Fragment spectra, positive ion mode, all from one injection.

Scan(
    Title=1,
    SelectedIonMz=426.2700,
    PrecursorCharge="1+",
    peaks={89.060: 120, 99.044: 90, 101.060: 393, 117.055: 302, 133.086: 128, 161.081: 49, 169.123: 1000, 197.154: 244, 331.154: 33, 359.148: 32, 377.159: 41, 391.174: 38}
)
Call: C19H40NO9+; most likely C19H36O9 as [M+NH4]+. No structure assigned. RT 477 s.
Annotated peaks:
- 197.154 C12H21O2+
- 169.123 C10H17O2+
- 161.081 C7H13O4+
- 133.086 C6H13O3+
- 117.055 C5H9O3+
- 101.060 C5H9O2+
- 99.044 C5H7O2+
- 89.060 C4H9O2+

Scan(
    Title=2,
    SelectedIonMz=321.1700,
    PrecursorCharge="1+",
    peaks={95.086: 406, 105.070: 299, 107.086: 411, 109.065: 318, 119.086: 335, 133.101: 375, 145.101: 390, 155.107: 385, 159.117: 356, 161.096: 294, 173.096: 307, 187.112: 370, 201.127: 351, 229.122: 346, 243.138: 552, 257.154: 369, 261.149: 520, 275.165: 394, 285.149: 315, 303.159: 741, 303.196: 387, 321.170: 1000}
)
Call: The ion is C18H25O5+. RT 478 s.
Annotated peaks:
- 321.170 C18H25O5+ precursor
- 303.159 C18H23O4+ loss of H2O
- 285.149 C18H21O3+ loss of 2 H2O
- 275.165 C17H23O3+ loss of CH2O2
- 261.149 C16H21O3+ loss of C2H4O2
- 257.154 C17H21O2+ loss of CH2O2 + H2O
- 243.138 C16H19O2+ loss of C2H6O3
- 229.122 C15H17O2+ loss of C3H8O3
- 201.127 C14H17O+
- 187.112 C13H15O+
- 173.096 C12H13O+
- 161.096 C11H13O+
- 159.117 C12H15+
- 155.107 C9H15O2+
- 145.101 C11H13+
- 133.101 C10H13+
- 119.086 C9H11+
- 109.065 C7H9O+
- 107.086 C8H11+
- 105.070 C8H9+
- 95.086 C7H11+

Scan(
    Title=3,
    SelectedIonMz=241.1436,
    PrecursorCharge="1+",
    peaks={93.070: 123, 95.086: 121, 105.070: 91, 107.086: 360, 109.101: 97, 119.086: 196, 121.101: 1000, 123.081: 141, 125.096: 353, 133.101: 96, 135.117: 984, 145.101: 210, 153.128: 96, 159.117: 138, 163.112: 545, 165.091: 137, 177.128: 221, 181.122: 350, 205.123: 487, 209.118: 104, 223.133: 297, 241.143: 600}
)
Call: C13H21O4+; most likely C13H20O4 as [M+H]+. No structure assigned. RT 479 s.
Annotated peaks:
- 241.143 C13H21O4+ precursor
- 223.133 C13H19O3+ loss of H2O
- 209.118 C12H17O3+ loss of CH4O
- 205.123 C13H17O2+ loss of 2 H2O
- 181.122 C11H17O2+ loss of C2H4O2
- 177.128 C12H17O+ loss of CH2O2 + H2O
- 165.091 C10H13O2+ loss of C3H8O2
- 163.112 C11H15O+ loss of C2H6O3
- 159.117 C12H15+ loss of CH6O4
- 153.128 C10H17O+ loss of C3H4O3
- 145.101 C11H13+ loss of C2H8O4
- 135.117 C10H15+
- 133.101 C10H13+
- 125.096 C8H13O+
- 123.081 C8H11O+
- 121.101 C9H13+
- 119.086 C9H11+
- 109.101 C8H13+
- 107.086 C8H11+
- 105.070 C8H9+
- 95.086 C7H11+
- 93.070 C7H9+

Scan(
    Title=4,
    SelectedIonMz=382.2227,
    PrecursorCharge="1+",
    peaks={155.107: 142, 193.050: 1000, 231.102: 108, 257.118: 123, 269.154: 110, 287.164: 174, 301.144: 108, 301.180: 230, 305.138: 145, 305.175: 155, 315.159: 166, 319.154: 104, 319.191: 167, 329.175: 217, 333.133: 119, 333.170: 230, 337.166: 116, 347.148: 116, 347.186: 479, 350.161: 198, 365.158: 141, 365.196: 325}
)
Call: C20H32NO6+; most likely C20H28O6 as [M+NH4]+. No structure assigned. RT 479 s.
Annotated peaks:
- 365.196 C20H29O6+ loss of NH3
- 347.186 C20H27O5+ loss of H2O + NH3
- 337.166 C18H25O6+ loss of C2H7N
- 333.170 C19H25O5+ loss of CH7NO
- 329.175 C20H25O4+ loss of 2 H2O + NH3
- 319.191 C19H27O4+ loss of CH5NO2
- 319.154 C18H23O5+ loss of C2H9NO
- 315.159 C19H23O4+ loss of CH9NO2
- 305.175 C18H25O4+ loss of C2H7NO2
- 305.138 C17H21O5+ loss of C3H11NO
- 301.180 C19H25O3+ loss of CH7NO3
- 301.144 C18H21O4+ loss of C2H11NO2
- 287.164 C18H23O3+ loss of C2H9NO3
- 269.154 C18H21O2+
- 193.050 C10H9O4+
- 155.107 C9H15O2+

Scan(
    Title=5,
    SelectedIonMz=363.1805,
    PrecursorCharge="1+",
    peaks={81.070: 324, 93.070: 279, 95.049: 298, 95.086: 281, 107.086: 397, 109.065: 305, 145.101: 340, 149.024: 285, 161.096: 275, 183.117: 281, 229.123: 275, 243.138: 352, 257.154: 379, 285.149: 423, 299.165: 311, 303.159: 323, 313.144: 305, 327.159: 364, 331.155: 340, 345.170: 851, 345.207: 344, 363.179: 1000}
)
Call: The ion is C20H27O6+. RT 479 s.
Annotated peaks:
- 363.179 C20H27O6+ precursor
- 345.170 C20H25O5+ loss of H2O
- 331.155 C19H23O5+ loss of CH4O
- 327.159 C20H23O4+ loss of 2 H2O
- 313.144 C19H21O4+ loss of CH6O2
- 303.159 C18H23O4+ loss of C2H4O2
- 299.165 C19H23O3+ loss of CH2O2 + H2O
- 285.149 C18H21O3+ loss of C2H6O3
- 257.154 C17H21O2+
- 243.138 C16H19O2+
- 229.123 C15H17O2+
- 183.117 C14H15+
- 161.096 C11H13O+
- 149.024 C8H5O3+
- 145.101 C11H13+
- 109.065 C7H9O+
- 107.086 C8H11+
- 95.086 C7H11+
- 95.049 C6H7O+
- 93.070 C7H9+
- 81.070 C6H9+

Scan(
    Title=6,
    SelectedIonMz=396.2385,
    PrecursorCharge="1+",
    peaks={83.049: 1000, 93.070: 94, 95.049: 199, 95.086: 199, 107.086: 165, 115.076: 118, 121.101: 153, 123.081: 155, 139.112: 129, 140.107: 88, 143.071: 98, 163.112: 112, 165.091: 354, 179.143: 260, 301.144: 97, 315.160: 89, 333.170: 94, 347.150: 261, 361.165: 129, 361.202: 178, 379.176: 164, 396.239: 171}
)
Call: The ion is C21H34NO6+. RT 480 s.
Annotated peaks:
- 396.239 C21H34NO6+ precursor
- 361.202 C21H29O5+ loss of H2O + NH3
- 333.170 C19H25O5+ loss of C2H9NO
- 315.160 C19H23O4+ loss of C2H11NO2
- 301.144 C18H21O4+ loss of C3H13NO2
- 179.143 C12H19O+
- 165.091 C10H13O2+
- 163.112 C11H15O+
- 143.071 C7H11O3+
- 140.107 C8H14NO+
- 139.112 C9H15O+
- 123.081 C8H11O+
- 121.101 C9H13+
- 115.076 C6H11O2+
- 107.086 C8H11+
- 95.086 C7H11+
- 95.049 C6H7O+
- 93.070 C7H9+
- 83.049 C5H7O+

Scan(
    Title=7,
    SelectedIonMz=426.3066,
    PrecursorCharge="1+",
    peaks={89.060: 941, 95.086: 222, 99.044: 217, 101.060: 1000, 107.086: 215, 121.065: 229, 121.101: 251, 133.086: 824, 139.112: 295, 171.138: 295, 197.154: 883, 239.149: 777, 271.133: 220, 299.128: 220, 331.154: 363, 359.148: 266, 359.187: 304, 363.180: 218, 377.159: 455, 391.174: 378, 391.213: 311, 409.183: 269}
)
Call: C20H44NO8+; most likely C20H40O8 as [M+NH4]+. No structure assigned. RT 481 s.
Annotated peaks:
- 239.149 C10H23O6+
- 197.154 C12H21O2+
- 171.138 C10H19O2+
- 139.112 C9H15O+
- 133.086 C6H13O3+
- 121.101 C9H13+
- 121.065 C8H9O+
- 107.086 C8H11+
- 101.060 C5H9O2+
- 99.044 C5H7O2+
- 95.086 C7H11+
- 89.060 C4H9O2+

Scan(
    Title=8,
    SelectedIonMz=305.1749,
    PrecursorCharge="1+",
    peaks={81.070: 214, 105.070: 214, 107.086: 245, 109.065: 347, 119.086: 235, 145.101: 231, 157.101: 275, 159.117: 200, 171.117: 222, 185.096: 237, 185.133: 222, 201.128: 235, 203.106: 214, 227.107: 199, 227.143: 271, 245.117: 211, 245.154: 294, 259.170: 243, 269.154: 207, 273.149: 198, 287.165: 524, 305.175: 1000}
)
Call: Level 3: related to the [M+H]+ ion of parthenolide, C=C1C(=O)OC2C1CCC(C)=CCCC1(C)OC21, with +C3H4O (+56.0262 Da). Formula C18H24O4, [M+H]+. The scaffold is a hypothesis. Co-elutes with scan 4, which gives this ion as a fragment: possibly formed in the source. RT 482 s.
Annotated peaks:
- 305.175 C18H25O4+ precursor
- 287.165 C18H23O3+ loss of H2O
- 269.154 C18H21O2+ loss of 2 H2O
- 259.170 C17H23O2+ loss of CH2O2
- 245.154 C16H21O2+ loss of C2H4O2
- 245.117 C15H17O3+ loss of C3H8O
- 227.143 C16H19O+ loss of C2H6O3
- 227.107 C15H15O2+ loss of C3H10O2
- 203.106 C13H15O2+
- 201.128 C14H17O+
- 185.133 C14H17+
- 185.096 C13H13O+
- 171.117 C13H15+
- 159.117 C12H15+
- 157.101 C12H13+
- 145.101 C11H13+
- 119.086 C9H11+
- 109.065 C7H9O+
- 107.086 C8H11+
- 105.070 C8H9+
- 81.070 C6H9+

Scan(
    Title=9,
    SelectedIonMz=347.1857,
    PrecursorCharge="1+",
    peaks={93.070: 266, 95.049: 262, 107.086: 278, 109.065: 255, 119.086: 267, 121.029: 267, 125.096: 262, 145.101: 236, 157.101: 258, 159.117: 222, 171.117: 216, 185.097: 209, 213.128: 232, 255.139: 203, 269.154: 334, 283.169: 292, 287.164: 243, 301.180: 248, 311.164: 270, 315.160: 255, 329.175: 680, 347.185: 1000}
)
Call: The ion is C20H27O5+. RT 482 s.
Annotated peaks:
- 347.185 C20H27O5+ precursor
- 329.175 C20H25O4+ loss of H2O
- 315.160 C19H23O4+ loss of CH4O
- 311.164 C20H23O3+ loss of 2 H2O
- 301.180 C19H25O3+ loss of CH2O2
- 287.164 C18H23O3+ loss of C2H4O2
- 283.169 C19H23O2+ loss of CH2O2 + H2O
- 269.154 C18H21O2+ loss of C2H6O3
- 255.139 C17H19O2+ loss of C3H8O3
- 213.128 C15H17O+
- 185.097 C13H13O+
- 171.117 C13H15+
- 159.117 C12H15+
- 157.101 C12H13+
- 145.101 C11H13+
- 125.096 C8H13O+
- 121.029 C7H5O2+
- 119.086 C9H11+
- 109.065 C7H9O+
- 107.086 C8H11+
- 95.049 C6H7O+
- 93.070 C7H9+

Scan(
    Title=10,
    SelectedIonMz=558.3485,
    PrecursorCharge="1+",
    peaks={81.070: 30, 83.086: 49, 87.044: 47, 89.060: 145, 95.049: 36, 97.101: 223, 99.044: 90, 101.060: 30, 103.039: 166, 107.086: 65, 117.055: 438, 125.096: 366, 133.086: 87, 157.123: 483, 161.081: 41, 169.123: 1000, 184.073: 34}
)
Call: C25H52NO12+; most likely C25H48O12 as [M+NH4]+. No structure assigned. Likely class: Carboxylic acids and derivatives. RT 484 s.
Annotated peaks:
- 169.123 C10H17O2+
- 161.081 C7H13O4+
- 157.123 C9H17O2+
- 133.086 C6H13O3+
- 125.096 C8H13O+
- 117.055 C5H9O3+
- 107.086 C8H11+
- 103.039 C4H7O3+
- 99.044 C5H7O2+
- 97.101 C7H13+
- 89.060 C4H9O2+
- 87.044 C4H7O2+
- 83.086 C6H11+

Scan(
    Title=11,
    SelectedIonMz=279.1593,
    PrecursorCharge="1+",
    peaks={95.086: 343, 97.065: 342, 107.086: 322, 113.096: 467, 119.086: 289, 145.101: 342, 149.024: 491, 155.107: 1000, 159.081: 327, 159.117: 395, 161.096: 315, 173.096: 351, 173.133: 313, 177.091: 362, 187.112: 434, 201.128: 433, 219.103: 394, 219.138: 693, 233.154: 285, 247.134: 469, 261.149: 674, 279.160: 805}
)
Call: C16H23O4+; most likely C16H22O4 as [M+H]+. No structure assigned. RT 484 s.
Annotated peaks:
- 279.160 C16H23O4+ precursor
- 261.149 C16H21O3+ loss of H2O
- 247.134 C15H19O3+ loss of CH4O
- 233.154 C15H21O2+ loss of CH2O2
- 219.138 C14H19O2+ loss of C2H4O2
- 219.103 C13H15O3+ loss of C3H8O
- 201.128 C14H17O+ loss of C2H6O3
- 187.112 C13H15O+ loss of C3H8O3
- 177.091 C11H13O2+
- 173.133 C13H17+
- 173.096 C12H13O+
- 161.096 C11H13O+
- 159.117 C12H15+
- 159.081 C11H11O+
- 155.107 C9H15O2+
- 149.024 C8H5O3+
- 145.101 C11H13+
- 119.086 C9H11+
- 113.096 C7H13O+
- 107.086 C8H11+
- 97.065 C6H9O+
- 95.086 C7H11+

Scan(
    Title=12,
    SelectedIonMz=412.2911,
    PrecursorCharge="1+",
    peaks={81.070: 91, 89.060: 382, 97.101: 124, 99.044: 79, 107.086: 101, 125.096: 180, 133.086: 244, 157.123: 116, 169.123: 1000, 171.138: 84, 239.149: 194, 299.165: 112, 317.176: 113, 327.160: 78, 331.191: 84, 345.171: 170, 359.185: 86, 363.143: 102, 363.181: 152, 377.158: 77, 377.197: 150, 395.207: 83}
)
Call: C19H42NO8+; most likely C19H38O8 as [M+NH4]+. No structure assigned. Likely class: Fatty Acyls. RT 485 s.
Annotated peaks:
- 239.149 C10H23O6+
- 171.138 C10H19O2+
- 169.123 C10H17O2+
- 157.123 C9H17O2+
- 133.086 C6H13O3+
- 125.096 C8H13O+
- 107.086 C8H11+
- 99.044 C5H7O2+
- 97.101 C7H13+
- 89.060 C4H9O2+
- 81.070 C6H9+

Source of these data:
Source given for the study: Ocean Environmental Samples
Mass spectrometer: Q Exactive
Method: Q Exactive
Title: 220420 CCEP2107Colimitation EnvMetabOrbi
